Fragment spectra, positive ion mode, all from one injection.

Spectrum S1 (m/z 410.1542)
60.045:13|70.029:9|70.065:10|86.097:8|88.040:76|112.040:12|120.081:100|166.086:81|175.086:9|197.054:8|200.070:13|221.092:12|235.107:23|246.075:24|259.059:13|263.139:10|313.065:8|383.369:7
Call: Likely formula C18H23N3O8 ([M+H]+, ion C18H24N3O8+). Estimated probability 0.97. Elutes at 7.6 min.
Candidates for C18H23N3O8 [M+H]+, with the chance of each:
  CC(=O)NC(CO)C(=O)NC(CC(=O)O)C(=O)NC(Cc1ccccc1)C(=O)O (in silico): 12%
  Glu-Asp-Phe, NC(CCC(=O)O)C(=O)NC(CC(=O)O)C(=O)NC(Cc1ccccc1)C(=O)O: 4%
  something else: 84%
Peaks:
  60.045 C2H6NO+
  70.029 C3H4NO+
  70.065 C4H8N+
  86.097 C5H12N+
  88.040 C3H6NO2+
  112.040 C5H6NO2+
  120.081 C8H10N+
  166.086 C9H12NO2+
  175.086 C10H11N2O+
  200.070 C12H10NO2+
  221.092 C11H13N2O3+
  235.107 C12H15N2O3+
  246.075 C13H12NO4+
  263.139 C14H19N2O3+
  313.065 C12H13N2O8+

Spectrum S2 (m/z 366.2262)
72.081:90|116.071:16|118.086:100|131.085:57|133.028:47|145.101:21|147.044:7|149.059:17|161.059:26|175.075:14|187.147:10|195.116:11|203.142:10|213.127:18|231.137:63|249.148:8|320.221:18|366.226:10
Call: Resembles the [M+H]+ spectrum of Berkedrimane B (CC(=O)NC(C(=O)OC1CCC(C)(C)C2CC=C3C(=O)OCC3(O)C12C)C(C)C, m/z 408.2381); the precursor differs by -C2H2O. 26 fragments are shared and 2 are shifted. That gives C20H31NO5 ([M+H]+). The link is tentative. Elutes at 7.6 min.
Peaks:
  72.081 C4H10N+
  118.086 C5H12NO2+
  131.085 C10H11+
  133.028 C8H5O2+
  145.101 C11H13+
  147.044 C9H7O2+
  149.059 C9H9O2+
  161.059 C10H9O2+
  175.075 C11H11O2+
  187.147 C14H19+
  195.116 C15H15+
  203.142 C14H19O+
  231.137 C15H19O2+
  366.226 precursor

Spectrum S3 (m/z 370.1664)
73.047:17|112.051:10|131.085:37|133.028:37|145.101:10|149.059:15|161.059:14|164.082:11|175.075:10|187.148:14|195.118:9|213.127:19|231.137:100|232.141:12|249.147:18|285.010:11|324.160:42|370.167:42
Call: The ion is C18H28NO5S+. Estimated probability 0.94. Elutes at 7.7 min.
Peaks:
  131.085 C10H11+
  133.028 C8H5O2+
  145.101 C11H13+
  149.059 C9H9O2+
  161.059 C10H9O2+
  175.075 C11H11O2+
  187.148 C14H19+
  195.118 C15H15+
  213.127 C15H17O+
  231.137 C15H19O2+
  249.147 C15H21O3+
  370.167 precursor

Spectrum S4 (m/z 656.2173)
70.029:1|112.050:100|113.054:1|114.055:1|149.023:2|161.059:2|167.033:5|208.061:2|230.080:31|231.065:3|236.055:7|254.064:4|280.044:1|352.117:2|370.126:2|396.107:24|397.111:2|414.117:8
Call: Unknown. Elutes at 7.7 min.

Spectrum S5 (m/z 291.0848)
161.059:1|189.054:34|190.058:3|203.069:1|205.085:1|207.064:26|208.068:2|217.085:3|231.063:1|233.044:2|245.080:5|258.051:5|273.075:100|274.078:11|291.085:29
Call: Likely formula C15H14O6 ([M+H]+, ion C15H15O6+). Estimated probability 0.99. Elutes at 7.7 min.
Peaks:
  189.054 C11H9O3+
  207.064 C11H11O4+
  245.080 C14H13O4+
  273.075 C15H13O5+
  291.085 precursor

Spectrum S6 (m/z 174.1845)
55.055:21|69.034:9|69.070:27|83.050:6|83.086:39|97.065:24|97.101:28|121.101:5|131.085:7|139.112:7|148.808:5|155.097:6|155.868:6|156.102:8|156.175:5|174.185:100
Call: Likely formula C10H23NO ([M+H]+, ion C10H24NO+). Estimated probability 0.92. Elutes at 7.7 min.
Candidates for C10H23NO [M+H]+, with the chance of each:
  10-aminodecan-5-ol, CCCCC(O)CCCCCN: 12%
  CCNCCCCCCC(C)O (in silico): 6%
  CCCC(N)(CCC)CCCO (in silico): 3%
  something else: 79%
Peaks:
  55.055 C4H7+
  69.070 C5H9+
  83.086 C6H11+
  97.101 C7H13+
  156.175 C10H22N+
  174.185 precursor

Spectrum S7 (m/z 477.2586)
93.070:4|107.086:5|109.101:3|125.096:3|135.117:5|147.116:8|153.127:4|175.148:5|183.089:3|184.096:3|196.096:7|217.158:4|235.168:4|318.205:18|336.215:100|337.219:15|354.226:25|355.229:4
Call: Unknown. Elutes at 7.7 min.

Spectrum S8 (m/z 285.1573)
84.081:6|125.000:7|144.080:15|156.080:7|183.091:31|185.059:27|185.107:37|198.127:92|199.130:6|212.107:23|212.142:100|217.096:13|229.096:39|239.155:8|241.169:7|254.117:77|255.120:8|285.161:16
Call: Likely formula C17H20N2O2 ([M+H]+, ion C17H21N2O2+). Estimated probability 0.96. Elutes at 7.7 min.
Candidates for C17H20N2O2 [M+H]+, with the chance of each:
  Penipaline A, CC(C)=CCc1cccc2c3c([nH]c12)CNC(C(=O)O)C3: 36%
  CC(C)=CC1c2cccc3[nH]cc(c23)CC(C(=O)O)N1C (in silico): 4%
  something else: 60%
Peaks:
  84.081 C5H10N+
  144.080 C10H10N+
  156.080 C11H10N+
  183.091 C12H11N2+
  185.059 C12H9O2+
  185.107 C12H13N2+
  198.127 C14H16N+
  212.107 C14H14NO+
  212.142 C15H18N+
  217.096 C12H13N2O2+
  229.096 C13H13N2O2+
  239.155 C16H19N2+
  241.169 C16H21N2+
  254.117 C16H16NO2+
  285.161 precursor

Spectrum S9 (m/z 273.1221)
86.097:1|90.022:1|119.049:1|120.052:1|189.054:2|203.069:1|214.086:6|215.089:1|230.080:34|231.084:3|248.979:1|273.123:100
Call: Likely formula C15H16N2O3 ([M+H]+, ion C15H17N2O3+). Estimated probability 0.70. Elutes at 7.7 min.
Peaks:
  189.054 C11H9O3+
  214.086 C13H12NO2+
  230.080 C13H12NO3+
  273.123 precursor

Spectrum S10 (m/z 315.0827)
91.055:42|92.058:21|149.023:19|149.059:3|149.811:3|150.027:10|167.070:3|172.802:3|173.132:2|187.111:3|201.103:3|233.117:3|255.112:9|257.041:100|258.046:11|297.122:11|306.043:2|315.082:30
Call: Likely formula C15H16O6 ([M+Na]+, ion C15H16NaO6+). Estimated probability 0.96. Elutes at 7.7 min.
Peaks:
  91.055 C7H7+
  149.023 C8H5O3+
  257.041 C12H10NaO5+
  315.082 precursor

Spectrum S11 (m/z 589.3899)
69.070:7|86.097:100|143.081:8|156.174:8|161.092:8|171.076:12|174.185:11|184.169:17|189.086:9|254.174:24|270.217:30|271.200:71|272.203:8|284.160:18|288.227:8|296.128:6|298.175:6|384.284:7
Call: Likely formula C27H52N6O8 ([M+H]+, ion C27H53N6O8+). Estimated probability 0.90. Elutes at 7.8 min.
Peaks:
  69.070 C5H9+
  86.097 C5H12N+
  143.081 C6H11N2O2+
  156.174 C10H22N+
  161.092 C6H13N2O3+
  171.076 C7H11N2O3+
  174.185 C10H24NO+
  184.169 C11H22NO+
  189.086 C7H13N2O4+
  254.174 C14H24NO3+
  270.217 C14H28N3O2+
  284.160 C13H22N3O4+
  288.227 C14H30N3O3+
  296.128 C18H18NO3+

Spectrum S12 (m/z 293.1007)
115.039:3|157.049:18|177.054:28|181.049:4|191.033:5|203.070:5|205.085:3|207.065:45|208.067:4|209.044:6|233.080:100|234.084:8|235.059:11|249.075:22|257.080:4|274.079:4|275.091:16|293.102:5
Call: Likely formula C15H16O6 ([M+H]+, ion C15H17O6+). Estimated probability 0.94. Elutes at 7.8 min.
Peaks:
  157.049 C7H9O4+
  177.054 C10H9O3+
  181.049 C9H9O4+
  191.033 C10H7O4+
  203.070 C12H11O3+
  207.065 C11H11O4+
  209.044 C10H9O5+
  233.080 C13H13O4+
  235.059 C12H11O5+
  249.075 C13H13O5+
  257.080 C15H13O4+
  275.091 C15H15O5+
  293.102 precursor

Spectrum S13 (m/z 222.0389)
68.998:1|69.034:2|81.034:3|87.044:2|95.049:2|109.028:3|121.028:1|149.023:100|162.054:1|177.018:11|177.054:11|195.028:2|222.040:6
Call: Best ion formula, uncertain: C10H8NO5+. Estimated probability 0.81. Elutes at 7.9 min.
Peaks:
  149.023 C8H5O3+
  177.018 C9H5O4+
  222.040 precursor

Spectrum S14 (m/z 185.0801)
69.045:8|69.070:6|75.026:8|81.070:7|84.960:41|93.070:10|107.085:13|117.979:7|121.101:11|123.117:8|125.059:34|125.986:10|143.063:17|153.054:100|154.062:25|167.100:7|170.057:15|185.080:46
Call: Likely formula C9H12O4 ([M+H]+, ion C9H13O4+). Estimated probability 0.97. Elutes at 7.9 min.
Peaks:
  69.070 C5H9+
  81.070 C6H9+
  93.070 C7H9+
  107.085 C8H11+
  125.059 C7H9O2+
  153.054 C8H9O3+
  154.062 C8H10O3+•
  170.057 C8H10O4+•
  185.080 precursor

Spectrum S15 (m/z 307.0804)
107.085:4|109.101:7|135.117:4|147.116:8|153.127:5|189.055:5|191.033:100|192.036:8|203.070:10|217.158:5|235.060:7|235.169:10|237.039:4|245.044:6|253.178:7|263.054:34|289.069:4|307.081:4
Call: The ion is C15H15O7+. Estimated probability 0.99. Elutes at 7.9 min.
Peaks:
  189.055 C11H9O3+
  191.033 C10H7O4+
  203.070 C12H11O3+
  235.060 C12H11O5+
  237.039 C11H9O6+
  245.044 C13H9O5+
  263.054 C13H11O6+
  289.069 C15H13O6+
  307.081 precursor

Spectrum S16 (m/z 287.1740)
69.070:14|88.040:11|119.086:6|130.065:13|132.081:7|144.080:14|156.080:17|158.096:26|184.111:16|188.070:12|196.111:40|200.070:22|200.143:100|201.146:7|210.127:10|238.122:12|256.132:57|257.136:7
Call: Likely formula C17H22N2O2 ([M+H]+, ion C17H23N2O2+). Estimated probability 1.00. Elutes at 7.9 min.
Candidates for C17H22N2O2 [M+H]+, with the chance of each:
  CNC(Cc1c[nH]c2cccc(CC=C(C)C)c12)C(=O)O: 27%
  CC(C)=CCC12CC(C(=O)O)N(C)C1Nc1ccccc12 (in silico): 5%
  something else: 68%
Peaks:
  69.070 C5H9+
  88.040 C3H6NO2+
  119.086 C9H11+
  130.065 C9H8N+
  132.081 C9H10N+
  144.080 C10H10N+
  156.080 C11H10N+
  158.096 C11H12N+
  184.111 C13H14N+
  188.070 C11H10NO2+
  196.111 C14H14N+
  200.070 C12H10NO2+
  200.143 C14H18N+
  210.127 C15H16N+
  238.122 C16H16NO+
  256.132 C16H18NO2+

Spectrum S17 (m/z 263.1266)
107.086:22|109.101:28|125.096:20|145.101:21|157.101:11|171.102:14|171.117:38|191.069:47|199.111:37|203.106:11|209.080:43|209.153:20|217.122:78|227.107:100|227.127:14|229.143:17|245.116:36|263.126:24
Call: The ion is C15H19O4+. Estimated probability 1.00. Elutes at 7.9 min.
Peaks:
  107.086 C8H11+
  109.101 C8H13+
  125.096 C8H13O+
  145.101 C11H13+
  157.101 C12H13+
  171.102 C9H15O3+
  171.117 C13H15+
  191.069 C11H11O3+
  199.111 C14H15O+
  203.106 C13H15O2+
  209.080 C11H13O4+
  217.122 C14H17O2+
  227.107 C15H15O2+
  245.116 C15H17O3+
  263.126 precursor

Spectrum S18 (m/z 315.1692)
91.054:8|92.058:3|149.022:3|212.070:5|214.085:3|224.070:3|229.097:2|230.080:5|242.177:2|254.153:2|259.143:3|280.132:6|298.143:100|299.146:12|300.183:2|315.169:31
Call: The ion is C18H23N2O3+. Estimated probability 0.99. Elutes at 7.9 min.
Peaks:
  91.054 C7H7+
  212.070 C13H10NO2+
  230.080 C13H12NO3+
  280.132 C18H18NO2+
  298.143 C18H20NO3+
  315.169 precursor

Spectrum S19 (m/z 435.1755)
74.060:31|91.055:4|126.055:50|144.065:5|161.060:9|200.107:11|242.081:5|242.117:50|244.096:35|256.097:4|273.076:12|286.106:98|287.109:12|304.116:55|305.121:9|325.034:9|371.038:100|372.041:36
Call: Unknown. Elutes at 7.9 min.

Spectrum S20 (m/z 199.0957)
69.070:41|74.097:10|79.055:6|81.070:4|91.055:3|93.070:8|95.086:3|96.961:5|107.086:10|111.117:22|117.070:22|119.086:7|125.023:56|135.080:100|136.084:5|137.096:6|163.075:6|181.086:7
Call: Likely formula C10H14O4 ([M+H]+, ion C10H15O4+). Estimated probability 0.93. Elutes at 7.9 min.
Peaks:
  69.070 C5H9+
  79.055 C6H7+
  81.070 C6H9+
  93.070 C7H9+
  107.086 C8H11+
  111.117 C8H15+
  117.070 C9H9+
  119.086 C9H11+
  125.023 C6H5O3+
  135.080 C9H11O+
  137.096 C9H13O+
  163.075 C10H11O2+
  181.086 C10H13O3+

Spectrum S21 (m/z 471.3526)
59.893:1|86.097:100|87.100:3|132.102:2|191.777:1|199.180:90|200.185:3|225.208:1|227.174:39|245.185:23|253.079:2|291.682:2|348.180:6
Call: Likely formula C24H46N4O5 ([M+H]+, ion C24H47N4O5+). Estimated probability 0.99. Elutes at 7.9 min.
Peaks:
  86.097 C5H12N+
  199.180 C11H23N2O+
  227.174 C12H23N2O2+
  245.185 C12H25N2O3+

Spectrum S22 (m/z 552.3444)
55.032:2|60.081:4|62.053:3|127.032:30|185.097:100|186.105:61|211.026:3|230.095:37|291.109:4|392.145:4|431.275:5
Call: Not annotated. Elutes at 7.9 min.

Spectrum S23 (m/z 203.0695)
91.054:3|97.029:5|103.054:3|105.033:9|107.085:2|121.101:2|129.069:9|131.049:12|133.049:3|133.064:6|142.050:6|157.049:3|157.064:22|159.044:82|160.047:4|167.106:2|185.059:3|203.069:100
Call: The ion is C12H11O3+. Estimated probability 1.00. Elutes at 8.0 min.
Peaks:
  97.029 C5H5O2+
  105.033 C7H5O+
  129.069 C10H9+
  131.049 C9H7O+
  133.064 C9H9O+
  157.064 C11H9O+
  159.044 C10H7O2+
  203.069 precursor

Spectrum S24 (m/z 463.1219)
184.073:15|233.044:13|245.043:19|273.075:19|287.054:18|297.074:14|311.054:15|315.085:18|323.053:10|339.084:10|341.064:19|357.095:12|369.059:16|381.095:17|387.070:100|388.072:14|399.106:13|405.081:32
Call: The ion is C22H23O11+. Estimated probability 1.00. Elutes at 8.0 min.
Peaks:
  184.073 C9H12O4+•
  233.044 C12H9O5+
  245.043 C13H9O5+
  273.075 C15H13O5+
  287.054 C15H11O6+
  297.074 C17H13O5+
  311.054 C17H11O6+
  315.085 C17H15O6+
  339.084 C19H15O6+
  341.064 C18H13O7+
  357.095 C19H17O7+
  369.059 C19H13O8+
  381.095 C21H17O7+
  387.070 C19H15O9+
  399.106 C21H19O8+
  405.081 C19H17O10+

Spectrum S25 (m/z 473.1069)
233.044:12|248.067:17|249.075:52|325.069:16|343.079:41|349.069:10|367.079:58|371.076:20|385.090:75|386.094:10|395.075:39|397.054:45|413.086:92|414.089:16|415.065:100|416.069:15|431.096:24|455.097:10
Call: The ion is C23H21O11+. Estimated probability 0.96. Elutes at 8.0 min.
Peaks:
  233.044 C12H9O5+
  248.067 C13H12O5+•
  249.075 C13H13O5+
  325.069 C18H13O6+
  343.079 C18H15O7+
  349.069 C20H13O6+
  367.079 C20H15O7+
  371.076 C19H15O8+
  385.090 C20H17O8+
  395.075 C21H15O8+
  397.054 C20H13O9+
  413.086 C21H17O9+
  415.065 C20H15O10+
  431.096 C21H19O10+
  455.097 C23H19O10+

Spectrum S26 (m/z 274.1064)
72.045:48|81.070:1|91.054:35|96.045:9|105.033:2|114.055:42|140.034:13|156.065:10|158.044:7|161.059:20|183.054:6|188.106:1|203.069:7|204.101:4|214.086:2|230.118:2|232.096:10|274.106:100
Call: The ion is C15H16NO4+. Estimated probability 0.99. Elutes at 8.0 min.
Peaks:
  72.045 C3H6NO+
  91.054 C7H7+
  96.045 C5H6NO+
  105.033 C7H5O+
  114.055 C5H8NO2+
  140.034 C6H6NO3+
  156.065 C7H10NO3+
  158.044 C6H8NO4+
  161.059 C10H9O2+
  203.069 C12H11O3+
  204.101 C12H14NO2+
  214.086 C13H12NO2+
  232.096 C13H14NO3+
  274.106 precursor

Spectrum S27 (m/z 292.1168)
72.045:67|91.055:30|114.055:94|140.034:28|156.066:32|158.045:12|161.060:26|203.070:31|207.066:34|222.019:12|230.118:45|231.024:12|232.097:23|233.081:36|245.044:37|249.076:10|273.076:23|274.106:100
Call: Likely formula C15H17NO5 ([M+H]+, ion C15H18NO5+). Estimated probability 0.91. Elutes at 8.0 min.
Peaks:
  72.045 C3H6NO+
  91.055 C7H7+
  114.055 C5H8NO2+
  140.034 C6H6NO3+
  156.066 C7H10NO3+
  158.045 C6H8NO4+
  161.060 C10H9O2+
  203.070 C12H11O3+
  207.066 C11H11O4+
  230.118 C14H16NO2+
  232.097 C13H14NO3+
  233.081 C13H13O4+
  249.076 C13H13O5+
  274.106 C15H16NO4+

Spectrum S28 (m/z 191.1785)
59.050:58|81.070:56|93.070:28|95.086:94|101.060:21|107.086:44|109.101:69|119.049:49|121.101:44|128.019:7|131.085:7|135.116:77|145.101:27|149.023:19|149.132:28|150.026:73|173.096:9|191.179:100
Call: The ion is C14H23+. Estimated probability 0.99. Elutes at 8.1 min.
Peaks:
  81.070 C6H9+
  93.070 C7H9+
  95.086 C7H11+
  107.086 C8H11+
  109.101 C8H13+
  121.101 C9H13+
  135.116 C10H15+
  149.132 C11H17+
  191.179 precursor

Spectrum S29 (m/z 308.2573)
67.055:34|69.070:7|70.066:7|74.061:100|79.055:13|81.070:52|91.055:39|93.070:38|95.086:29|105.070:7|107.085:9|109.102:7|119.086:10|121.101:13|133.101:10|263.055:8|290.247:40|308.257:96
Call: Likely formula C19H33NO2 ([M+H]+, ion C19H34NO2+). Estimated probability 0.84. Elutes at 8.1 min.
Peaks:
  67.055 C5H7+
  69.070 C5H9+
  70.066 C4H8N+
  74.061 C3H8NO+
  79.055 C6H7+
  81.070 C6H9+
  91.055 C7H7+
  93.070 C7H9+
  95.086 C7H11+
  105.070 C8H9+
  107.085 C8H11+
  109.102 C8H13+
  119.086 C9H11+
  121.101 C9H13+
  133.101 C10H13+
  290.247 C19H32NO+
  308.257 precursor

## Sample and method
Organisms in the study include: Bacteria, Fungi
Mass spectrometer: Q Exactive Plus
This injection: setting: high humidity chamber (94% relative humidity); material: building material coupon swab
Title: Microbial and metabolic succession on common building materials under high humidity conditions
Keywords: metabolomics, built environment
